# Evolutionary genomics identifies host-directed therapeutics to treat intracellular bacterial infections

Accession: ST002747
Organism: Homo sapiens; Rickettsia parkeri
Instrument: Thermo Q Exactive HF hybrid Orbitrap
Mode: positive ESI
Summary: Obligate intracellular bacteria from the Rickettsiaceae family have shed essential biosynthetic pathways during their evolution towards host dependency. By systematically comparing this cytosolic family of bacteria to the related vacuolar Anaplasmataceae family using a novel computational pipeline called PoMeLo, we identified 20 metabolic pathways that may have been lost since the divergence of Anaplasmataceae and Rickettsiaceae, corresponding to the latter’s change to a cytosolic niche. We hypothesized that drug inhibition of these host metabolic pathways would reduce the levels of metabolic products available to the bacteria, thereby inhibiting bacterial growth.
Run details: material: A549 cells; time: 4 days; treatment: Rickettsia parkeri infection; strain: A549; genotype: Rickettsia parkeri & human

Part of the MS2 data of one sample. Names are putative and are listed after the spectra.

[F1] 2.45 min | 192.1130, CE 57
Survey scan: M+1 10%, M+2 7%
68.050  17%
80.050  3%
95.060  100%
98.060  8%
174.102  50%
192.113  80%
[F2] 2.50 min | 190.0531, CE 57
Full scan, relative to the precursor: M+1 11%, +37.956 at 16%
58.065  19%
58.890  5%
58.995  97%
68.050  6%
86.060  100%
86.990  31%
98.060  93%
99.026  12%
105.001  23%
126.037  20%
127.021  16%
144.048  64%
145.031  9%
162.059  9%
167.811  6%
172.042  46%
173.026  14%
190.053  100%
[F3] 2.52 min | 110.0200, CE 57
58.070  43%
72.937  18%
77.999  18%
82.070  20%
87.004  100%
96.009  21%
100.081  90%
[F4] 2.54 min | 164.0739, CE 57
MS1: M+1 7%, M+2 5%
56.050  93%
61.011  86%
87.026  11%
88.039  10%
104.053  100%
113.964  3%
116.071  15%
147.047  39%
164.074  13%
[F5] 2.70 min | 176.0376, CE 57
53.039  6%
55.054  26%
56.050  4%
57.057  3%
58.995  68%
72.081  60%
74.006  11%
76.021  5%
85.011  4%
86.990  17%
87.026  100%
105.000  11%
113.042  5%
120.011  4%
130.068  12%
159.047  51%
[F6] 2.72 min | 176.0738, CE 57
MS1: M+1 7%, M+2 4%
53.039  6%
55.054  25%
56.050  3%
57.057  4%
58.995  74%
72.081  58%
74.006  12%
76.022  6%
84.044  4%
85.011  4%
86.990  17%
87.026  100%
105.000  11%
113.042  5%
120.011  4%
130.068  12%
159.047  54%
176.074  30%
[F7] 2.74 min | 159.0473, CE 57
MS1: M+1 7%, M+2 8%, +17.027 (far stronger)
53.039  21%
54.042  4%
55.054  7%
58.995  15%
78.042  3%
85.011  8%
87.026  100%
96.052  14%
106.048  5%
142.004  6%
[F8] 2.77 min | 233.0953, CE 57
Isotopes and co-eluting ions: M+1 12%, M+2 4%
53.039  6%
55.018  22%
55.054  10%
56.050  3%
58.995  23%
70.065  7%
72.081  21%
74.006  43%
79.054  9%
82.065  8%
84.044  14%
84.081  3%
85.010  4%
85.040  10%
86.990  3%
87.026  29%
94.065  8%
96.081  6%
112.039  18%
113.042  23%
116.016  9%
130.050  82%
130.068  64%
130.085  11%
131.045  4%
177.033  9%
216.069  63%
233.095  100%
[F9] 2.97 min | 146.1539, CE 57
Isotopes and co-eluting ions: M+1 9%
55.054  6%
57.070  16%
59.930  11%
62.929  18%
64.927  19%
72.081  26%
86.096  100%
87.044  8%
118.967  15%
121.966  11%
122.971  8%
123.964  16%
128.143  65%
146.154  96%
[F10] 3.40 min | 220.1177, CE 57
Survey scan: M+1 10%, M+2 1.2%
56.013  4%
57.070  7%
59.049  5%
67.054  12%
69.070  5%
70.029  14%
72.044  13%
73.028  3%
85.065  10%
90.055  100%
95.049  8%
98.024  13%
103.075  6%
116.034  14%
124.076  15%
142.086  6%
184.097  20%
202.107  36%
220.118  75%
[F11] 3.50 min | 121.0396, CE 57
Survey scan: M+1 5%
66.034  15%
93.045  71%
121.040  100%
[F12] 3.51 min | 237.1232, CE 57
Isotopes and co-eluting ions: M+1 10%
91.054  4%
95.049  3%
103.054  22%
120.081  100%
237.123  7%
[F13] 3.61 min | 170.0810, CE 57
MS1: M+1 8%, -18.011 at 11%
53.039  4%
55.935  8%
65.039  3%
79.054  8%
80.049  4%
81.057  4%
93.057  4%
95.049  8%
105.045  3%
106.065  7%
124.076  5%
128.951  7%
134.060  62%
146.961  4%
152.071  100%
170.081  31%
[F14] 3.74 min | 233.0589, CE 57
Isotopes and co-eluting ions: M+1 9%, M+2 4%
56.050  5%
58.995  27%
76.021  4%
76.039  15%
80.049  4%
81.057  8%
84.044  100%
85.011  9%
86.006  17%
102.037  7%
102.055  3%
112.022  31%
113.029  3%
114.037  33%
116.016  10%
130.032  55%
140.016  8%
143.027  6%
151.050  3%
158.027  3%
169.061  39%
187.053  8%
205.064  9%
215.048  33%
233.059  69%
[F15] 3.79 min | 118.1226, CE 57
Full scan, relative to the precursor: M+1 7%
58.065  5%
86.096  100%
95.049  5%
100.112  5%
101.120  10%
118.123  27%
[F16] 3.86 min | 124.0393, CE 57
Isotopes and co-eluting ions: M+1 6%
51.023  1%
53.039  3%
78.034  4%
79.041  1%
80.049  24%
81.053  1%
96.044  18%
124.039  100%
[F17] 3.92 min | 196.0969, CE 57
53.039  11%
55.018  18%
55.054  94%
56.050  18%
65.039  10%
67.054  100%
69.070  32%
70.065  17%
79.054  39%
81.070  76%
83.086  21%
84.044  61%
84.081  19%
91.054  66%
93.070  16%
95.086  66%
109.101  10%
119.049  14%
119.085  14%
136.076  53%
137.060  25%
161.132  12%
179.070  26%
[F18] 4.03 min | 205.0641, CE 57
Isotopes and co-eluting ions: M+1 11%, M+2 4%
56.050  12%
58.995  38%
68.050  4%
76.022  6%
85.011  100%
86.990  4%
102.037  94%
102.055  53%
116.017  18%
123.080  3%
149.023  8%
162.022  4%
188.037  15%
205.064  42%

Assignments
F1 (192.1130): C10H14N3O+; most likely C10H13N3O as [M+H]+. No structure assigned.
Peaks:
192.113: precursor
174.102: C10H12N3+ (H2O lost)
98.060: C5H8NO+ (C5H6N2 lost)
95.060: C5H7N2+ (C5H7NO lost)
68.050: C4H6N+
F2 (190.0531): The ion is C7H12NO3S+.
Chance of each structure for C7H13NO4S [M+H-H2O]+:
4-[[(1R)-1-carboxy-2-sulfanylethyl]amino]butanoic acid, O=C(O)CCCNC(CS)C(=O)O: 0.30
something else: 0.70
Peaks:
190.053: precursor
173.026: C7H9O3S+ (NH3 lost)
172.042: C7H10NO2S+ (H2O lost)
162.059: C6H12NO2S+ (CO lost)
145.031: C6H9O2S+ (CH3NO lost)
144.048: C6H10NOS+ (CH2O2 lost)
127.021: C6H7OS+ (CH5NO2 lost)
126.037: C6H8NS+ (CH2O2 + H2O lost)
105.001: C3H5O2S+ (C4H7NO lost)
99.026: C5H7S+ (C2H5NO3 lost)
98.060: C5H8NO+ (C2H4O2S lost)
86.990: C3H3OS+
86.060: C4H8NO+
68.050: C4H6N+
58.995: C2H3S+
58.065: C3H8N+
F3 (110.0200): Unassigned.
F4 (164.0739): C6H13NO2S, seen as [M+H]+. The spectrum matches Methionine methyl ester, COC(=O)C(N)CCSC (MSI level 2).
Peaks:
164.074: precursor
147.047: C6H11O2S+ (NH3 lost)
116.071: C5H10NO2+ (CH4S lost)
104.053: C4H10NS+ (C2H4O2 lost)
88.039: C3H6NO2+ (C3H8S lost)
87.026: C4H7S+ (C2H7NO2 lost)
61.011: C2H5S+
56.050: C3H6N+
F5 (176.0376): The ion is C6H10NO3S+. Class: Carboxylic acids and derivatives.
Chance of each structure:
6-methyl-5-oxothiomorpholine-3-carboxylic acid, CC1SCC(C(=O)O)NC1=O as [M+H]+: 0.26
2-amino-3-(2-hydroxypropanoylsulfanyl)propanoic acid, CC(O)C(=O)SCC(N)C(=O)O as [M+H-H2O]+: 0.04
CC(O)C1=NC(C(=O)O)CS1 as [M+H]+: 0.04
5-methyl-6-oxothiomorpholine-3-carboxylic acid, CC1NC(C(=O)O)CSC1=O as [M+H]+: 0.03
something else: 0.63
Peaks:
120.011: C3H6NO2S+ (C3H4O lost)
105.000: C3H5O2S+ (C3H5NO lost)
87.026: C4H7S+ (C2H3NO3 lost)
86.990: C3H3OS+ (C3H7NO2 lost)
85.011: C4H5S+ (C2H5NO3 lost)
76.021: C2H6NS+
74.006: C2H4NS+
72.081: C4H10N+
58.995: C2H3S+
55.054: C4H7+
53.039: C4H5+
F6 (176.0738): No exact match. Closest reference: S-allyl-L-cysteine, C=CCSCC(N)C(=O)O ([M+H]+ 162.0583), shifted by +14.0157 (+CH2). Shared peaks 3, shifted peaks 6. That gives C7H13NO2S ([M+H]+). The formula is firmer than the structure.
Peaks:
176.074: precursor
159.047: C7H11O2S+ (NH3 lost)
130.068: C6H12NS+ (CH2O2 lost)
120.011: C3H6NO2S+ (C4H8 lost)
113.042: C6H9S+ (CH5NO2 lost)
87.026: C4H7S+ (C3H7NO2 lost)
86.990: C3H3OS+ (C4H11NO lost)
74.006: C2H4NS+
58.995: C2H3S+
56.050: C3H6N+
55.054: C4H7+
F7 (159.0473): The ion is C7H11O2S+.
Peaks:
87.026: C4H7S+ (C3H4O2 lost)
85.011: C4H5S+ (C3H6O2 lost)
58.995: C2H3S+
55.054: C4H7+
53.039: C4H5+
F8 (233.0953): C9H17N2O3S+; most likely C9H16N2O3S as [M+H]+. No structure assigned. Class: Carboxylic acids and derivatives.
Peaks:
233.095: precursor
216.069: C9H14NO3S+ (NH3 lost)
177.033: C5H9N2O3S+ (C4H8 lost)
131.045: C4H7N2O3+
130.068: C6H12NS+
130.050: C5H8NO3+
116.016: C4H6NOS+
113.042: C6H9S+
112.039: C5H6NO2+
96.081: C6H10N+
94.065: C6H8N+
87.026: C4H7S+
85.040: C3H5N2O+
85.010: C4H5S+
84.044: C4H6NO+
82.065: C5H8N+
79.054: C6H7+
74.006: C2H4NS+
72.081: C4H10N+
70.065: C4H8N+
58.995: C2H3S+
55.054: C4H7+
55.018: C3H3O+
53.039: C4H5+
F9 (146.1539): C8H20NO+; most likely C8H19NO as [M+H]+. No structure assigned. Class: Organonitrogen compounds.
Chance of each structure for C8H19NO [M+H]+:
N,N-dibutylhydroxylamine, CCCCN(O)CCCC: 0.07
4-(butylamino)butan-2-ol, CCCCNCCC(C)O: 0.05
something else: 0.88
Peaks:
146.154: precursor
128.143: C8H18N+ (H2O lost)
86.096: C5H12N+ (C3H8O lost)
72.081: C4H10N+ (C4H10O lost)
57.070: C4H9+ (C4H11NO lost)
55.054: C4H7+ (C4H13NO lost)
F10 (220.1177): [M+H]+, C9H17NO5, CC(C)(CO)C(O)C(=O)NCCC(=O)O, pantothenic acid [level 2].
Peaks:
220.118: precursor
202.107: C9H16NO4+ (H2O lost)
184.097: C9H14NO3+ (2 H2O lost)
142.086: C7H12NO2+ (C2H6O3 lost)
124.076: C7H10NO+ (C2H8O4 lost)
116.034: C4H6NO3+ (piece *C(=O)NCCC(=O)O)
103.075: C5H11O2+ (piece *C(O)C(C)(C)CO)
98.024: C4H4NO2+
95.049: C6H7O+
90.055: C3H8NO2+
85.065: C5H9O+
73.028: C3H5O2+
72.044: C3H6NO+
70.029: C3H4NO+
69.070: C5H9+
67.054: C5H7+
59.049: C3H7O+
57.070: C4H9+
F11 (121.0396): C6H5N2O+; most likely C6H4N2O as [M+H]+. No structure assigned.
Peaks:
121.040: precursor
93.045: C5H5N2+ (CO lost)
66.034: C4H4N+ (C2HNO lost)
F12 (237.1232): C12H17N2O3+; most likely C12H16N2O3 as [M+H]+. No structure assigned. Class: Carboxylic acids and derivatives.
Peaks:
237.123: precursor
120.081: C8H10N+
103.054: C8H7+
F13 (170.0810): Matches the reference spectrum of pyridoxine. Formula C8H11NO3, ion [M+H]+, structure Cc1ncc(CO)c(CO)c1O.
Peaks:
170.081: precursor
152.071: C8H10NO2+ (H2O lost)
134.060: C8H8NO+ (2 H2O lost)
124.076: C7H10NO+ (CH2O2 lost)
106.065: C7H8N+ (CH2O2 + H2O lost)
95.049: C6H7O+ (C2H5NO2 lost)
80.049: C5H6N+ (C3H6O3 lost)
79.054: C6H7+ (C2H5NO3 lost)
65.039: C5H5+
53.039: C4H5+
F14 (233.0589): The ion is C8H13N2O4S+.
Peaks:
233.059: precursor
215.048: C8H11N2O3S+ (H2O lost)
205.064: C7H13N2O3S+ (CO lost)
187.053: C7H11N2O2S+ (CH2O2 lost)
169.061: C7H9N2O3+ (CH4OS lost)
143.027: C5H7N2OS+ (C3H6O3 lost)
140.016: C6H6NOS+ (C2H7NO3 lost)
130.032: C5H8NOS+
116.016: C4H6NOS+
114.037: C5H8NS+
112.022: C5H6NS+
102.037: C4H8NS+
86.006: C3H4NS+
85.011: C4H5S+
84.044: C4H6NO+
80.049: C5H6N+
76.039: C2H6NO2+
58.995: C2H3S+
56.050: C3H6N+
F15 (118.1226): The ion is C6H16NO+.
Chance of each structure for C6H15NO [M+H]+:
N,N-diethylethanamine oxide, CC[N+]([O-])(CC)CC: 0.11
something else: 0.89
Peaks:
118.123: precursor
100.112: C6H14N+ (H2O lost)
86.096: C5H12N+ (CH4O lost)
58.065: C3H8N+ (C3H8O lost)
F16 (124.0393): C6H5NO2, seen as [M+H]+. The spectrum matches nicotinic acid, O=C(O)c1cccnc1 (MSI level 2). The isomer Isonicotinic acid (O=C(O)c1ccncc1) fits about as well.
Peaks:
124.039: precursor
96.044: C5H6NO+ (CO lost)
80.049: C5H6N+ (CO2 lost)
78.034: C5H4N+ (CH2O2 lost)
53.039: C4H5+ (C2HNO2 lost)
F17 (196.0969): C10H14NO3+; most likely C10H13NO3 as [M+H]+. No structure assigned.
Chance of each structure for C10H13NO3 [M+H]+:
Tyrosine methyl ester, COC(=O)C(N)Cc1ccc(O)cc1: 0.12
something else: 0.88
Peaks:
179.070: C10H11O3+ (NH3 lost)
137.060: C8H9O2+ (C2H5NO lost)
136.076: C8H10NO+ (C2H4O2 lost)
119.085: C9H11+ (CH3NO3 lost)
119.049: C8H7O+ (C2H7NO2 lost)
109.101: C8H13+ (C2HNO3 lost)
95.086: C7H11+
93.070: C7H9+
91.054: C7H7+
84.081: C5H10N+
84.044: C4H6NO+
83.086: C6H11+
81.070: C6H9+
79.054: C6H7+
70.065: C4H8N+
69.070: C5H9+
67.054: C5H7+
65.039: C5H5+
56.050: C3H6N+
55.054: C4H7+
55.018: C3H3O+
53.039: C4H5+
F18 (205.0641): The ion is C7H13N2O3S+. Class: Carboxylic acids and derivatives.
Peaks:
205.064: precursor
188.037: C7H10NO3S+ (NH3 lost)
162.022: C5H8NO3S+ (C2H5N lost)
116.017: C4H6NOS+ (C3H7NO2 lost)
102.055: C4H8NO2+
102.037: C4H8NS+
85.011: C4H5S+
76.022: C2H6NS+
58.995: C2H3S+
56.050: C3H6N+
